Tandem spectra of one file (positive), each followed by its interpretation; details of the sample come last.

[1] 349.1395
[130.065, 18](C9H8N+) [131.034, 12](C5H7O4+) [132.081, 10](C9H10N+) [136.062, 63] [137.046, 25] [137.065, 11] [144.081, 31](C10H10N+) [146.060, 16](C9H8NO+) [156.081, 38](C11H10N+) [168.081, 9](C12H10N+) [170.060, 7](C11H8NO+) [175.087, 7](C10H11N2O+) [188.071, 68](C11H10NO2+) [202.086, 31](C12H12NO2+) [218.066, 18](C8H12NO6+) [229.097, 89](C13H13N2O2+) [230.081, 16](C13H12NO3+) [230.100, 8] [240.102, 10](C15H14NO2+) [247.108, 7](C13H15N2O3+) [258.113, 42](C15H16NO3+ (loss of C2H5NO3)) [276.123, 34](C15H18NO4+ (loss of C2H3NO2)) [296.092, 13](C17H14NO4+ (loss of 2 H2O + NH3)) [313.118, 9](C17H17N2O4+ (loss of 2 H2O)) [331.129, 18](C17H19N2O5+ (loss of H2O)) [332.113, 100](C17H18NO6+ (loss of NH3)) [333.117, 9] [349.140, 31](C17H21N2O6+ (precursor))
Identity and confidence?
Ion formula C17H21N2O6+; adduct and structure open. Retention time: 0.9 min.

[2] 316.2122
[102.091, 100](C5H12NO+) [123.117, 21](C9H15+) [316.212, 90](C16H30NO5+ (precursor))
What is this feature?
Ion C16H30NO5+, likely [M+H]+ of C16H29NO5; structure open. Class: Fatty Acyls. Retention time: 1.8 min.
Candidates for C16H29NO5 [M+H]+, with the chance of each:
- COC(=O)CCC(=O)OCCN1C(C)(C)CC(O)CC1(C)C, p=11%
- CC1(C)CC(OC(=O)CCCC(=O)O)CC(C)(C)N1CCO (in silico), p=3%
- COC(=O)CCC(=O)OC1CC(C)(C)N(CCO)C(C)(C)C1 (in silico), p=3%
- something else, p=83%

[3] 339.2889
[101.060, 2](C5H9O2+) [107.086, 7](C8H11+) [109.065, 3](C7H9O+) [109.101, 18](C8H13+) [111.080, 4](C7H11O+) [111.117, 7](C8H15+) [113.060, 2](C6H9O2+) [119.085, 2] [121.101, 20](C9H13+) [123.080, 5](C8H11O+) [123.117, 6](C9H15+) [125.096, 4](C8H13O+) [125.132, 2](C9H17+) [135.117, 19](C10H15+) [137.096, 2](C9H13O+) [137.132, 2](C10H17+) [139.112, 5](C9H15O+) [149.133, 10](C11H17+) [151.148, 3](C11H19+) [153.127, 3](C10H17O+) [163.148, 4](C12H19+) [165.164, 2](C12H21+) [177.164, 2](C13H21+) [191.179, 3](C14H23+) [209.079, 6] [247.242, 4](C18H31+ (loss of C3H8O3)) [265.252, 4](C18H33O+ (loss of C3H6O2)) [339.289, 100](C21H39O3+ (precursor))
Identity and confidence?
Level 3: related to FA 18:1 ethyl ester, with +CO (+27.9949 Da). Ion C21H39O3+, neutral C21H38O3. The scaffold is a hypothesis. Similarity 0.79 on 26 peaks. Retention time: 7.3 min.

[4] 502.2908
[120.966, 67] [123.080, 8] [145.998, 5](C2H6NNaO3P+) [164.008, 83](C2H8NNaO4P+) [339.289, 100](C21H39O3+) [340.293, 14] [361.271, 18](C21H38NaO3+) [459.248, 97](C21H41NaO7P+ (loss of C2H5N)) [460.252, 15] [502.291, 13](C23H46NNaO7P+ (precursor))
Identity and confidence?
Tentative: LPE 18:1 (C23H46NO7P, [M+Na]+). The chain is known only by its carbons and double bonds. Retention time: 7.3 min.

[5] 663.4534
[123.042, 5] [439.203, 13](C26H32O4P+) [495.266, 100](C30H40O4P+) [496.269, 15] [523.471, 9] [551.328, 52](C34H48O4P+) [552.331, 13] [607.391, 12](C38H56O4P+ (loss of C4H8))
Which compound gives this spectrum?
C42H63O4P, [M+H]+: Tris(2,4-di-tert-butylphenyl)phosphate or an isomer (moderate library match). CC(C)(C)c1ccc(OP(=O)(Oc2ccc(C(C)(C)C)cc2C(C)(C)C)Oc2ccc(C(C)(C)C)cc2C(C)(C)C)c(C(C)(C)C)c1. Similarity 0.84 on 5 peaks. Retention time: 8.3 min.

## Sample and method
Source: Streptomyces sp.
Mass spectrometer: Q Exactive
Medium: ISP-2 agar
Extract: methanol
Method: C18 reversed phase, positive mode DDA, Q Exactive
Material: culture extract
Time: 14 days
Study: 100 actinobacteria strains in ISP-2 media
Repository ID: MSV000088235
